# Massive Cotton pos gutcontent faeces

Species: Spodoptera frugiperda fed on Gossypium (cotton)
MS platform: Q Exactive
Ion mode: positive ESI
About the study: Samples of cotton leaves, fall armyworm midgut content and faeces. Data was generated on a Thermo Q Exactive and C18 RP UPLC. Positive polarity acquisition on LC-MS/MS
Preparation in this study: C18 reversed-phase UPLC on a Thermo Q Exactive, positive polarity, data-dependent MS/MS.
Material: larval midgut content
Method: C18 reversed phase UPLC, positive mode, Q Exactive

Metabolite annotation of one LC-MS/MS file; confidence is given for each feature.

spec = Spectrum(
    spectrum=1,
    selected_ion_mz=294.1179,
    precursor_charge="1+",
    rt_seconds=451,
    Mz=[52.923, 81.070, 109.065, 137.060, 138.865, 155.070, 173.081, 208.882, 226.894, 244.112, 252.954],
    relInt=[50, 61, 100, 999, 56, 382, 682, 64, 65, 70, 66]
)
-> C11H20NO8+; most likely C11H16O8 as [M+NH4]+. No structure assigned.
Assigned peaks: 173.081 C8H13O4+ (C3H7NO4 lost) | 155.070 C8H11O3+ (C3H9NO5 lost) | 137.060 C8H9O2+ (C3H11NO6 lost) | 109.065 C7H9O+ (C4H11NO7 lost) | 81.070 C6H9+

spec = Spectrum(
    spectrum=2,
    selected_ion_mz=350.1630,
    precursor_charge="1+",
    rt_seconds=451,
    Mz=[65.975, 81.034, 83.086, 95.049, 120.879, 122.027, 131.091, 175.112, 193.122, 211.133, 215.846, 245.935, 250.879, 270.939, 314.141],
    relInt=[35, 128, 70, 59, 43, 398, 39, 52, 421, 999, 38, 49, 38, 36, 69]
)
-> C15H28NO6S+; most likely C15H27NO6S as [M+H]+. No structure assigned.
Assigned peaks: 211.133 C12H19O3+ (C3H9NO3S lost) | 193.122 C12H17O2+ (C3H11NO4S lost) | 175.112 C12H15O+ (C3H13NO5S lost) | 122.027 C3H8NO2S+ | 95.049 C6H7O+ | 83.086 C6H11+ | 81.034 C5H5O+

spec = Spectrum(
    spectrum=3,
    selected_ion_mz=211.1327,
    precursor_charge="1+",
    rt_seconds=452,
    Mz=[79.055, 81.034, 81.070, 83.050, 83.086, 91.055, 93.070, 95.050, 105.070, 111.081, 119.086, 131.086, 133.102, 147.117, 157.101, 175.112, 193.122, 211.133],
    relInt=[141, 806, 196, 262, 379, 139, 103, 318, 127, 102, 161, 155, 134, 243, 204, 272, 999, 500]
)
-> The ion is C12H19O3+. May be an in-source fragment of 2.
Assigned peaks: 211.133 C12H19O3+ (precursor) | 193.122 C12H17O2+ (H2O lost) | 175.112 C12H15O+ (2 H2O lost) | 157.101 C12H13+ (3 H2O lost) | 147.117 C11H15+ (CH2O2 + H2O lost) | 133.102 C10H13+ (C2H6O3 lost) | 131.086 C10H11+ (C2H8O3 lost) | 119.086 C9H11+ (C3H8O3 lost) | 111.081 C7H11O+ (C5H8O2 lost) | 105.070 C8H9+ (C4H10O3 lost) | 95.050 C6H7O+ (C6H12O2 lost) | 93.070 C7H9+ (C5H10O3 lost) | 91.055 C7H7+ (C5H12O3 lost) | 83.086 C6H11+ (C6H8O3 lost) | 83.050 C5H7O+ (C7H12O2 lost) | 81.070 C6H9+ (C6H10O3 lost) | 81.034 C5H5O+ (C7H14O2 lost) | 79.055 C6H7+ (C6H12O3 lost)

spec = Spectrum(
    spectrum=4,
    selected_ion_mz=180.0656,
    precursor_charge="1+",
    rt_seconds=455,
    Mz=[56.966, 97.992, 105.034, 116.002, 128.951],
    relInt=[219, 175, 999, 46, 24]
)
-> The ion is C9H10NO3+.
Assigned peaks: 105.034 C7H5O+ (C2H5NO2 lost)

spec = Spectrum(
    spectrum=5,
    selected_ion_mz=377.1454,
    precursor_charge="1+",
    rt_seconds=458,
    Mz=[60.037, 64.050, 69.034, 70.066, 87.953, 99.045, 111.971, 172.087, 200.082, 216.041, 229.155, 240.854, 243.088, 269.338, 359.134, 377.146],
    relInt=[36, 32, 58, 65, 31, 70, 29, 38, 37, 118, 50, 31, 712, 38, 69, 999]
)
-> C17H20N4O6, [M+H]+: Riboflavin or an isomer (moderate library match). Cc1cc2nc3c(O)nc(=O)nc-3n(CC(O)C(O)C(O)CO)c2cc1C.
Assigned peaks: 377.146 C17H21N4O6+ (precursor) | 200.082 C11H10N3O+ (C6H11NO5 lost) | 172.087 C10H10N3+ | 99.045 C5H7O2+ | 69.034 C4H5O+

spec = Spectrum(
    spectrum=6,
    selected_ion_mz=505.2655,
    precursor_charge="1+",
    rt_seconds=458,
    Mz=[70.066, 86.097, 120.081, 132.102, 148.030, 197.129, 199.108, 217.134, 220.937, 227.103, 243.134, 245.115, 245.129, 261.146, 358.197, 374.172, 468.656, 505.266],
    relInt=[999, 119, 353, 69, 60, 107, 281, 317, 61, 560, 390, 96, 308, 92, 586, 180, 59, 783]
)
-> C25H37N4O7+; most likely C25H36N4O7 as [M+H]+. No structure assigned.
Assigned peaks: 505.266 C25H37N4O7+ (precursor) | 374.172 C19H24N3O5+ (C6H13NO2 lost) | 358.197 C16H28N3O6+ (C9H9NO lost) | 261.146 C11H21N2O5+ | 245.129 C14H17N2O2+ | 245.115 C10H17N2O5+ | 243.134 C11H19N2O4+ | 227.103 C10H15N2O4+ | 217.134 C13H17N2O+ | 199.108 C9H15N2O3+ | 197.129 C10H17N2O2+ | 132.102 C6H14NO2+ | 120.081 C8H10N+ | 86.097 C5H12N+ | 70.066 C4H8N+

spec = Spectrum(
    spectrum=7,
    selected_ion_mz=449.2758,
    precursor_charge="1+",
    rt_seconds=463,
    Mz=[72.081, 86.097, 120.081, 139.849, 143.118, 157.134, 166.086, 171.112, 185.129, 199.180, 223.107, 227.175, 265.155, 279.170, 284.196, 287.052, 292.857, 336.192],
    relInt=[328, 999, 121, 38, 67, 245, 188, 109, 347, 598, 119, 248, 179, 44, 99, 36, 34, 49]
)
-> C23H37N4O5+; most likely C23H36N4O5 as [M+H]+. No structure assigned.
Assigned peaks: 336.192 C17H26N3O4+ (C6H11NO lost) | 279.170 C15H23N2O3+ (C8H14N2O2 lost) | 265.155 C14H21N2O3+ (C9H16N2O2 lost) | 227.175 C12H23N2O2+ | 199.180 C11H23N2O+ | 185.129 C9H17N2O2+ | 171.112 C8H15N2O2+ | 166.086 C9H12NO2+ | 157.134 C8H17N2O+ | 143.118 C7H15N2O+ | 120.081 C8H10N+ | 86.097 C5H12N+ | 72.081 C4H10N+

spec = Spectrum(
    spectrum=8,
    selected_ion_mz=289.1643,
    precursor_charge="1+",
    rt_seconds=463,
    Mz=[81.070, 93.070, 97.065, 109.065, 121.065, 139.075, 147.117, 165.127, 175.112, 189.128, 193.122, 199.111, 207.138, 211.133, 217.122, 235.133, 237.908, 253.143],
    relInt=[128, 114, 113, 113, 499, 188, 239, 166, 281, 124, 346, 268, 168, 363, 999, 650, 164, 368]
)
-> C14H25O6+; most likely C14H24O6 as [M+H]+. No structure assigned.
Ranked candidates for C14H24O6 [M+H]+: 3,10-dihydroxy-4,9-dimethyldodec-6-enedioic acid, CC(CC=CCC(C)C(O)CC(=O)O)C(O)CC(=O)O: 22% | other: 78%
Assigned peaks: 253.143 C14H21O4+ (2 H2O lost) | 235.133 C14H19O3+ (3 H2O lost) | 217.122 C14H17O2+ (H8O4 lost) | 211.133 C12H19O3+ (C2H6O3 lost) | 207.138 C13H19O2+ (CH6O4 lost) | 199.111 C14H15O+ (H10O5 lost) | 193.122 C12H17O2+ (C2H8O4 lost) | 189.128 C13H17O+ (CH8O5 lost) | 175.112 C12H15O+ (C2H10O5 lost) | 165.127 C11H17O+ (C3H8O5 lost) | 147.117 C11H15+ (C3H10O6 lost) | 139.075 C8H11O2+ (C6H14O4 lost) | 121.065 C8H9O+ (C6H16O5 lost) | 109.065 C7H9O+ (C7H16O5 lost) | 97.065 C6H9O+ (C8H16O5 lost) | 93.070 C7H9+ (C7H16O6 lost) | 81.070 C6H9+

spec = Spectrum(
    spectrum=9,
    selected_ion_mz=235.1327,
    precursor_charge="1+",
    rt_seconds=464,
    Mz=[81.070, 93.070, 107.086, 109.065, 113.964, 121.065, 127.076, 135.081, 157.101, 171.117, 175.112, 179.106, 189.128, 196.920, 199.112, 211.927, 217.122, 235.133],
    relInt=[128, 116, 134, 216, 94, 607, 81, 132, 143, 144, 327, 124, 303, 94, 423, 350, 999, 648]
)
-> The ion is C14H19O3+.
Assigned peaks: 235.133 C14H19O3+ (precursor) | 217.122 C14H17O2+ (H2O lost) | 199.112 C14H15O+ (2 H2O lost) | 189.128 C13H17O+ (CH2O2 lost) | 179.106 C11H15O2+ (C3H4O lost) | 175.112 C12H15O+ (C2H4O2 lost) | 171.117 C13H15+ (CH2O2 + H2O lost) | 157.101 C12H13+ (C2H6O3 lost) | 135.081 C9H11O+ (C5H8O2 lost) | 127.076 C7H11O2+ (C7H8O lost) | 121.065 C8H9O+ (C6H10O2 lost) | 109.065 C7H9O+ (C7H10O2 lost) | 107.086 C8H11+ (C6H8O3 lost) | 93.070 C7H9+ (C7H10O3 lost) | 81.070 C6H9+ (C8H10O3 lost)

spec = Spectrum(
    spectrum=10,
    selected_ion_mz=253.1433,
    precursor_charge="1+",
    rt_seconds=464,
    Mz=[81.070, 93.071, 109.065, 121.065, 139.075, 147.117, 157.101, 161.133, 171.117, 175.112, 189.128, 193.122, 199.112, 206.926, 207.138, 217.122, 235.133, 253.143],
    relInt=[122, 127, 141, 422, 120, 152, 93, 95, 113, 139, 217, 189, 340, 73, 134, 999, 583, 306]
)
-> The ion is C14H21O4+. Co-elutes with 8, which gives this ion as a fragment: possibly formed in the source.
Assigned peaks: 253.143 C14H21O4+ (precursor) | 235.133 C14H19O3+ (H2O lost) | 217.122 C14H17O2+ (2 H2O lost) | 207.138 C13H19O2+ (CH2O2 lost) | 199.112 C14H15O+ (3 H2O lost) | 193.122 C12H17O2+ (C2H4O2 lost) | 189.128 C13H17O+ (CH2O2 + H2O lost) | 175.112 C12H15O+ (C2H6O3 lost) | 171.117 C13H15+ (CH6O4 lost) | 161.133 C12H17+ (C2H4O4 lost) | 157.101 C12H13+ (C2H8O4 lost) | 147.117 C11H15+ (C3H6O4 lost) | 139.075 C8H11O2+ (C6H10O2 lost) | 121.065 C8H9O+ (C6H12O3 lost) | 109.065 C7H9O+ (C7H12O3 lost) | 93.071 C7H9+ (C7H12O4 lost) | 81.070 C6H9+ (C8H12O4 lost)

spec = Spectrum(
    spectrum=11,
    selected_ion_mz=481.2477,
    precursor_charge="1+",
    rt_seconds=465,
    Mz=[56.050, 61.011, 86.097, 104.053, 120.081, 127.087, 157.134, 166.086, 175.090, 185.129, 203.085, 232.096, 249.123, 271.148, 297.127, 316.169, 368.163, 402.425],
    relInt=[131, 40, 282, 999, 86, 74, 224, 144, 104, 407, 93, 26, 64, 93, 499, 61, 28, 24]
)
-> C23H37N4O5S+; most likely C23H36N4O5S as [M+H]+. No structure assigned.
Ranked candidates for C23H36N4O5S [M+H]+: CSCCC(NC(=O)C(C)NC(=O)C(N)CC(C)C)C(=O)NC(Cc1ccccc1)C(=O)O (in silico): 9% | CCC(C)C(N)C(=O)NC(C)C(=O)NC(CCSC)C(=O)NC(Cc1ccccc1)C(=O)O (in silico): 3% | other: 88%
Assigned peaks: 297.127 C14H21N2O3S+ (C9H16N2O2 lost) | 271.148 C13H23N2O2S+ | 249.123 C13H17N2O3+ | 203.085 C8H15N2O2S+ | 185.129 C9H17N2O2+ | 175.090 C7H15N2OS+ | 166.086 C9H12NO2+ | 157.134 C8H17N2O+ | 127.087 C6H11N2O+ | 120.081 C8H10N+ | 104.053 C4H10NS+ | 86.097 C5H12N+ | 56.050 C3H6N+

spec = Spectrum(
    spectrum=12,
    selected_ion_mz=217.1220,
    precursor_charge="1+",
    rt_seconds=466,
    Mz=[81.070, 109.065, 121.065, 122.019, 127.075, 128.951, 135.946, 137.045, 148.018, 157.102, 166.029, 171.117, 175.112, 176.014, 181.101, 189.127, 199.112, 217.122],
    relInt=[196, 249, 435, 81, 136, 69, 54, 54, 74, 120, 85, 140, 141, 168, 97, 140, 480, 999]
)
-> The ion is C14H17O2+.
Assigned peaks: 217.122 C14H17O2+ (precursor) | 199.112 C14H15O+ (H2O lost) | 189.127 C13H17O+ (CO lost) | 181.101 C14H13+ (2 H2O lost) | 175.112 C12H15O+ (C2H2O lost) | 171.117 C13H15+ (CH2O2 lost) | 157.102 C12H13+ (C2H4O2 lost) | 127.075 C7H11O2+ (C7H6 lost) | 121.065 C8H9O+ (C6H8O lost) | 109.065 C7H9O+ (C7H8O lost) | 81.070 C6H9+ (C8H8O2 lost)

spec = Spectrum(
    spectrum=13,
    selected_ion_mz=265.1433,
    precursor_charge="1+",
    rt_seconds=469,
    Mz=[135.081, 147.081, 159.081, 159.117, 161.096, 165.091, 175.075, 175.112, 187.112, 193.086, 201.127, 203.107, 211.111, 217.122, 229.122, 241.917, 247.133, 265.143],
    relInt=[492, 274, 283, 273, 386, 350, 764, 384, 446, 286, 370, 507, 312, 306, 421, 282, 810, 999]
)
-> The ion is C15H21O4+.
Assigned peaks: 265.143 C15H21O4+ (precursor) | 247.133 C15H19O3+ (H2O lost) | 229.122 C15H17O2+ (2 H2O lost) | 217.122 C14H17O2+ (CH4O2 lost) | 211.111 C15H15O+ (3 H2O lost) | 203.107 C13H15O2+ (C2H6O2 lost) | 201.127 C14H17O+ (CH2O2 + H2O lost) | 193.086 C11H13O3+ (C4H8O lost) | 187.112 C13H15O+ (C2H6O3 lost) | 175.112 C12H15O+ (C3H6O3 lost) | 175.075 C11H11O2+ (C4H10O2 lost) | 165.091 C10H13O2+ (C5H8O2 lost) | 161.096 C11H13O+ (C4H8O3 lost) | 159.117 C12H15+ (C3H6O4 lost) | 159.081 C11H11O+ (C4H10O3 lost) | 147.081 C10H11O+ (C5H10O3 lost) | 135.081 C9H11O+ (C6H10O3 lost)

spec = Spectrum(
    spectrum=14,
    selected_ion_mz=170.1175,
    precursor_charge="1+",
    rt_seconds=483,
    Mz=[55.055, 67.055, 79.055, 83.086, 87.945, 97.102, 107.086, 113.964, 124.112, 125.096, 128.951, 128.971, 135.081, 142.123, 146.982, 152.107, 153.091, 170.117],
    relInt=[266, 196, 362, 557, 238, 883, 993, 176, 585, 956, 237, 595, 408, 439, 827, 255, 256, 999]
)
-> The ion is C9H16NO2+.
Assigned peaks: 170.117 C9H16NO2+ (precursor) | 153.091 C9H13O2+ (NH3 lost) | 152.107 C9H14NO+ (H2O lost) | 142.123 C8H16NO+ (CO lost) | 135.081 C9H11O+ (H2O + NH3 lost) | 125.096 C8H13O+ (CH3NO lost) | 124.112 C8H14N+ (CH2O2 lost) | 107.086 C8H11+ (CH5NO2 lost) | 97.102 C7H13+ (C2H3NO2 lost) | 83.086 C6H11+ (C3H5NO2 lost) | 79.055 C6H7+ (C3H9NO2 lost) | 67.055 C5H7+ (C4H9NO2 lost) | 55.055 C4H7+ (C5H9NO2 lost)

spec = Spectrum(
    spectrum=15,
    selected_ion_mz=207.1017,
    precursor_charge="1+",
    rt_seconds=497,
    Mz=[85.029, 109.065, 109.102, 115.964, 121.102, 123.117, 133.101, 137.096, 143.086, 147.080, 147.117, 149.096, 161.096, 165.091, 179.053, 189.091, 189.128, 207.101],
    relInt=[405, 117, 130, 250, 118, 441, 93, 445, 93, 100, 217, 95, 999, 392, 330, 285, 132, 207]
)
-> The ion is C12H15O3+.
Assigned peaks: 207.101 C12H15O3+ (precursor) | 189.091 C12H13O2+ (H2O lost) | 165.091 C10H13O2+ (C2H2O lost) | 161.096 C11H13O+ (CH2O2 lost) | 149.096 C10H13O+ (C2H2O2 lost) | 147.080 C10H11O+ (C2H4O2 lost) | 143.086 C11H11+ (CH2O2 + H2O lost) | 137.096 C9H13O+ (C3H2O2 lost) | 133.101 C10H13+ (C2H2O3 lost) | 123.117 C9H15+ (C3O3 lost) | 121.102 C9H13+ (C3H2O3 lost) | 109.102 C8H13+ (C4H2O3 lost) | 109.065 C7H9O+ (C5H6O2 lost) | 85.029 C4H5O2+ (C8H10O lost)

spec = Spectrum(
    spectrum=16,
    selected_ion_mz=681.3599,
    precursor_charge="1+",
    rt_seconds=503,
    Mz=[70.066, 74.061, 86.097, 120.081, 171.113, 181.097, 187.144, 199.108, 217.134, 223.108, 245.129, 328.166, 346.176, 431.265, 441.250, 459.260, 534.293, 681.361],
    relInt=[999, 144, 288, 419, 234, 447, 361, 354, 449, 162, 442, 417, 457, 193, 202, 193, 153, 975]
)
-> C35H49N6O8+; most likely C35H48N6O8 as [M+H]+. No structure assigned.
Assigned peaks: 681.361 C35H49N6O8+ (precursor) | 534.293 C26H40N5O7+ (C9H9NO lost) | 459.260 C24H35N4O5+ | 346.176 C18H24N3O4+ | 328.166 C18H22N3O3+ | 245.129 C14H17N2O2+ | 223.108 C11H15N2O3+ | 217.134 C13H17N2O+ | 199.108 C9H15N2O3+ | 187.144 C9H19N2O2+ | 181.097 C9H13N2O2+ | 171.113 C8H15N2O2+ | 120.081 C8H10N+ | 86.097 C5H12N+ | 74.061 C3H8NO+ | 70.066 C4H8N+

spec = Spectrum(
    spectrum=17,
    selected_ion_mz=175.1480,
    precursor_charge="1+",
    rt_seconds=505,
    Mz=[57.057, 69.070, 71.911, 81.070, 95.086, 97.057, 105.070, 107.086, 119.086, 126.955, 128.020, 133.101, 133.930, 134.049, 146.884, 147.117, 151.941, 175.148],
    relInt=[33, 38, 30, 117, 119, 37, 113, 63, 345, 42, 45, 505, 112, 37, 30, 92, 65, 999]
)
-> The ion is C13H19+.
Ranked candidates for C13H20O [M+H-H2O]+: 2,5,5-trimethyl-1,3,6,7-tetrahydronaphthalen-2-ol, CC1(O)CC=C2C(=CCCC2(C)C)C1: 12% | CC1=CC2=CC(O)CC(C)(C)C2CC1 (in silico): 3% | other: 85%
Assigned peaks: 175.148 C13H19+ (precursor) | 147.117 C11H15+ (C2H4 lost) | 133.101 C10H13+ (C3H6 lost) | 119.086 C9H11+ (C4H8 lost) | 107.086 C8H11+ (C5H8 lost) | 105.070 C8H9+ (C5H10 lost) | 95.086 C7H11+ (C6H8 lost) | 81.070 C6H9+ (C7H10 lost) | 69.070 C5H9+ (C8H10 lost)

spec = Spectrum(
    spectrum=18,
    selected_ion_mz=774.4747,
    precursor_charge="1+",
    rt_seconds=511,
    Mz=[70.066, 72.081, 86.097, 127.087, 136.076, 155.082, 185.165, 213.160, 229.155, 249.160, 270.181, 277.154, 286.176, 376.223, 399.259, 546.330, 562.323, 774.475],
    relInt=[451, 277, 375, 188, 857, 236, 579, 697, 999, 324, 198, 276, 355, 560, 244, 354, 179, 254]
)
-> C39H64N7O9+; most likely C39H63N7O9 as [M+H]+. No structure assigned.
Assigned peaks: 774.475 C39H64N7O9+ (precursor) | 546.330 C28H44N5O6+ | 399.259 C18H39O9+ | 376.223 C20H30N3O4+ | 286.176 C13H24N3O4+ | 277.154 C13H19N5O2+• | 270.181 C13H24N3O3+ | 249.160 C14H21N2O2+ | 229.155 C11H21N2O3+ | 213.160 C11H21N2O2+ | 185.165 C10H21N2O+ | 155.082 C7H11N2O2+ | 136.076 C8H10NO+ | 127.087 C6H11N2O+ | 86.097 C5H12N+ | 72.081 C4H10N+ | 70.066 C4H8N+

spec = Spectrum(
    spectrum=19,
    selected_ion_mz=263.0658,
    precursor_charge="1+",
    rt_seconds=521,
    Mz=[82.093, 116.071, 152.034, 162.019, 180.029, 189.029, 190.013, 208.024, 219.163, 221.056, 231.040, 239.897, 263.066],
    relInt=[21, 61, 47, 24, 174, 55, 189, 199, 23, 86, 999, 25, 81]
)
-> Best ion formula, uncertain: C12H11N2O5+.
Assigned peaks: 263.066 C12H11N2O5+ (precursor) | 231.040 C11H7N2O4+ (CH4O lost) | 221.056 C10H9N2O4+ (C2H2O lost) | 208.024 C9H6NO5+ (C3H5N lost) | 189.029 C9H5N2O3+ (C3H6O2 lost) | 180.029 C8H6NO4+ (C4H5NO lost) | 152.034 C7H6NO3+ (C5H5NO2 lost)

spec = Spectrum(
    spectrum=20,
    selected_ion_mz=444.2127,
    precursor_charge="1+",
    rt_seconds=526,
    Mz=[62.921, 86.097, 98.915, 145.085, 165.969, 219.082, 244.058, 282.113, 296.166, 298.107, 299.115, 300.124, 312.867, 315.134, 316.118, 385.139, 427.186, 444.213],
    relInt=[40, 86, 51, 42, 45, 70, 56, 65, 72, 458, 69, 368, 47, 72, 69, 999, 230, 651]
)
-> Best ion formula, uncertain: C23H30N3O6+.
Assigned peaks: 444.213 C23H30N3O6+ (precursor) | 427.186 C23H27N2O6+ (NH3 lost) | 385.139 C20H21N2O6+ (C3H9N lost) | 316.118 C17H18NO5+ (C6H12N2O lost) | 315.134 C17H19N2O4+ (C6H11NO2 lost) | 300.124 C17H18NO4+ (C6H12N2O2 lost) | 298.107 C17H16NO4+ (C6H14N2O2 lost) | 296.166 C19H22NO2+ (C4H8N2O4 lost) | 282.113 C17H16NO3+ (C6H14N2O3 lost) | 219.082 C16H11O+ | 86.097 C5H12N+

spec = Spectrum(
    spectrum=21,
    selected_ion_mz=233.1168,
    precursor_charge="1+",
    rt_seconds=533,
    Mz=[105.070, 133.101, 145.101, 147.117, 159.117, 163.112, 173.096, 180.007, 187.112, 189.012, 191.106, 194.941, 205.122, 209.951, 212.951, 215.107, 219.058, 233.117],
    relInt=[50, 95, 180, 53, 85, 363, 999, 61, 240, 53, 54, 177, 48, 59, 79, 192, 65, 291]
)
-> The ion is C14H17O3+.
Assigned peaks: 233.117 C14H17O3+ (precursor) | 215.107 C14H15O2+ (H2O lost) | 187.112 C13H15O+ (CH2O2 lost) | 173.096 C12H13O+ (C2H4O2 lost) | 163.112 C11H15O+ (C3H2O2 lost) | 159.117 C12H15+ (C2H2O3 lost) | 147.117 C11H15+ (C3H2O3 lost) | 145.101 C11H13+ (C3H4O3 lost) | 133.101 C10H13+ (C4H4O3 lost) | 105.070 C8H9+ (C6H8O3 lost)

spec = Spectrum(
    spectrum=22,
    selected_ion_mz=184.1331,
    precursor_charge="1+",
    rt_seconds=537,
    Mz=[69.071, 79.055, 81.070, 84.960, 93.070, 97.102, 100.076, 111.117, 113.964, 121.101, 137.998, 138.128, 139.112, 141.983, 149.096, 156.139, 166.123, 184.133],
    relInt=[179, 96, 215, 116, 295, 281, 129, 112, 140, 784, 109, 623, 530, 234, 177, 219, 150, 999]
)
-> The ion is C10H18NO2+.
Assigned peaks: 184.133 C10H18NO2+ (precursor) | 166.123 C10H16NO+ (H2O lost) | 156.139 C9H18NO+ (CO lost) | 149.096 C10H13O+ (H2O + NH3 lost) | 139.112 C9H15O+ (CH3NO lost) | 138.128 C9H16N+ (CH2O2 lost) | 121.101 C9H13+ (CH5NO2 lost) | 111.117 C8H15+ (C2H3NO2 lost) | 100.076 C5H10NO+ (C5H8O lost) | 97.102 C7H13+ (C3H5NO2 lost) | 93.070 C7H9+ (C3H9NO2 lost) | 81.070 C6H9+ (C4H9NO2 lost) | 79.055 C6H7+ (C4H11NO2 lost) | 69.071 C5H9+ (C5H9NO2 lost)

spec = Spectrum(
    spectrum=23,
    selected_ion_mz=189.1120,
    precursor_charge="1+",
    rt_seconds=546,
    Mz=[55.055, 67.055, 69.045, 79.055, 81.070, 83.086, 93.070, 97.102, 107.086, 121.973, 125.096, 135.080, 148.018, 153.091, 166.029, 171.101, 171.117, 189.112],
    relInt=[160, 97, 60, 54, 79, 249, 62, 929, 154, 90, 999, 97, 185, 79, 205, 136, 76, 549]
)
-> C9H17O4+; most likely C9H16O4 as [M+H]+. No structure assigned.
Ranked candidates for C9H16O4 [M+H]+: Azelaic acid, O=C(O)CCCCCCCC(=O)O: 49% | 3-ethylheptanedioic acid, CCC(CCCC(=O)O)CC(=O)O: 3% | 3,4-dimethylheptanedioic acid, CC(CCC(=O)O)C(C)CC(=O)O: 3% | other: 45%
Assigned peaks: 189.112 C9H17O4+ (precursor) | 171.101 C9H15O3+ (H2O lost) | 153.091 C9H13O2+ (2 H2O lost) | 135.080 C9H11O+ (3 H2O lost) | 125.096 C8H13O+ (CH2O2 + H2O lost) | 107.086 C8H11+ (CH6O4 lost) | 97.102 C7H13+ (C2H4O4 lost) | 93.070 C7H9+ (C2H8O4 lost) | 83.086 C6H11+ (C3H6O4 lost) | 81.070 C6H9+ (C3H8O4 lost) | 79.055 C6H7+ (C3H10O4 lost) | 67.055 C5H7+ (C4H10O4 lost) | 55.055 C4H7+ (C5H10O4 lost)

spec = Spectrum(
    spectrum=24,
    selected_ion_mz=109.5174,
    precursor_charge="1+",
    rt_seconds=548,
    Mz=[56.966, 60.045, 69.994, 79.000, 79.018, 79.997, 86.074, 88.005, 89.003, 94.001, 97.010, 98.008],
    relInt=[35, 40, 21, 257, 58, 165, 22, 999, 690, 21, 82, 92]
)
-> Unknown.

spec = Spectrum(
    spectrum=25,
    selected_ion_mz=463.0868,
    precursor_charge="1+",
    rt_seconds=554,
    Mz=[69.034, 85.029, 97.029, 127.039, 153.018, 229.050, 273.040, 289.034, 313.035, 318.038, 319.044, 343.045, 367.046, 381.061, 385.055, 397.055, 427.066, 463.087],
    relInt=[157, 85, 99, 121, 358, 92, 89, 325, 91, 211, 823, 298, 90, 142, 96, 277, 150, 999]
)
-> The ion is C21H19O12+.
Assigned peaks: 463.087 C21H19O12+ (precursor) | 427.066 C21H15O10+ (2 H2O lost) | 397.055 C20H13O9+ (CH6O3 lost) | 385.055 C19H13O9+ (C2H6O3 lost) | 381.061 C20H13O8+ (CH6O4 lost) | 367.046 C19H11O8+ (C2H8O4 lost) | 343.045 C17H11O8+ (C4H8O4 lost) | 319.044 C15H11O8+ (C6H8O4 lost) | 318.038 C15H10O8+• | 313.035 C16H9O7+ (C5H10O5 lost) | 289.034 C14H9O7+ (C7H10O5 lost) | 273.040 C14H9O6+ (C7H10O6 lost) | 229.050 C13H9O4+ | 153.018 C7H5O4+ | 127.039 C6H7O3+ | 97.029 C5H5O2+ | 85.029 C4H5O2+ | 69.034 C4H5O+

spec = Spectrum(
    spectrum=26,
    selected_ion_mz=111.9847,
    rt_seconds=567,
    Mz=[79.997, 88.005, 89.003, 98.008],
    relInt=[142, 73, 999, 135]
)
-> No annotation.

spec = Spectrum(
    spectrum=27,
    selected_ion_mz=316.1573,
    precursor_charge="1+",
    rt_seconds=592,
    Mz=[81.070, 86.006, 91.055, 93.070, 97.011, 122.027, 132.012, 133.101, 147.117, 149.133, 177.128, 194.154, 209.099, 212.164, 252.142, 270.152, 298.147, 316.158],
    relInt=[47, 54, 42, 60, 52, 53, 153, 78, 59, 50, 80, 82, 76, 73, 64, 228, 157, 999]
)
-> C15H26NO4S+; most likely C15H25NO4S as [M+H]+. No structure assigned. Class: Carboxylic acids and derivatives.
Ranked candidates for C15H25NO4S [M+H]+: O=C(O)CCCCCCC=CCCC1NC(C(=O)O)CS1 (in silico): 11% | other: 89%
Assigned peaks: 316.158 C15H26NO4S+ (precursor) | 298.147 C15H24NO3S+ (H2O lost) | 270.152 C14H24NO2S+ (CH2O2 lost) | 252.142 C14H22NOS+ (CH2O2 + H2O lost) | 212.164 C12H22NO2+ (C3H4O2S lost) | 194.154 C12H20NO+ (C3H6O3S lost) | 177.128 C12H17O+ (C3H9NO3S lost) | 149.133 C11H17+ (C4H9NO4S lost) | 147.117 C11H15+ (C4H11NO4S lost) | 133.101 C10H13+ (C5H13NO4S lost) | 132.012 C4H6NO2S+ (C11H20O2 lost) | 122.027 C3H8NO2S+ (C12H18O2 lost) | 97.011 C5H5S+ | 93.070 C7H9+ | 91.055 C7H7+ | 86.006 C3H4NS+ | 81.070 C6H9+

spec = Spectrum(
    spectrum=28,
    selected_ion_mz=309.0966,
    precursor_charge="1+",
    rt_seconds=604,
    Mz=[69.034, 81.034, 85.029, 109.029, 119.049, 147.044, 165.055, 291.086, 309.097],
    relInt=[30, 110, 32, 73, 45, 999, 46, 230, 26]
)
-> The ion is C15H17O7+.
Assigned peaks: 309.097 C15H17O7+ (precursor) | 291.086 C15H15O6+ (H2O lost) | 165.055 C9H9O3+ (C6H8O4 lost) | 147.044 C9H7O2+ (C6H10O5 lost) | 119.049 C8H7O+ (C7H10O6 lost) | 109.029 C6H5O2+ | 81.034 C5H5O+

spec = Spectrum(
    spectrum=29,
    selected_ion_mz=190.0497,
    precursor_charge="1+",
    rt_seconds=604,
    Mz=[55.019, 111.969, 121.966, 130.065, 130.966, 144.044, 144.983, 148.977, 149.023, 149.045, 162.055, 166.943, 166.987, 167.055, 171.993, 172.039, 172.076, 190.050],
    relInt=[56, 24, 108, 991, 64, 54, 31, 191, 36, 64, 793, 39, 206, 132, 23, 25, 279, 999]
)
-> C10H8NO3+; most likely C10H7NO3 as [M+H]+. No structure assigned.
Ranked candidates for C10H7NO3 [M+H]+: Kynurenic acid, O=C(O)c1cc(=O)c2ccccc2[nH]1: 10% | 8-hydroxy-2-quinolinecarboxylic acid, O=C(O)c1ccc2cccc(O)c2n1: 10% | other: 80%
Assigned peaks: 190.050 C10H8NO3+ (precursor) | 162.055 C9H8NO2+ (CO lost) | 144.044 C9H6NO+ (CH2O2 lost) | 55.019 C3H3O+ (C7H5NO2 lost)
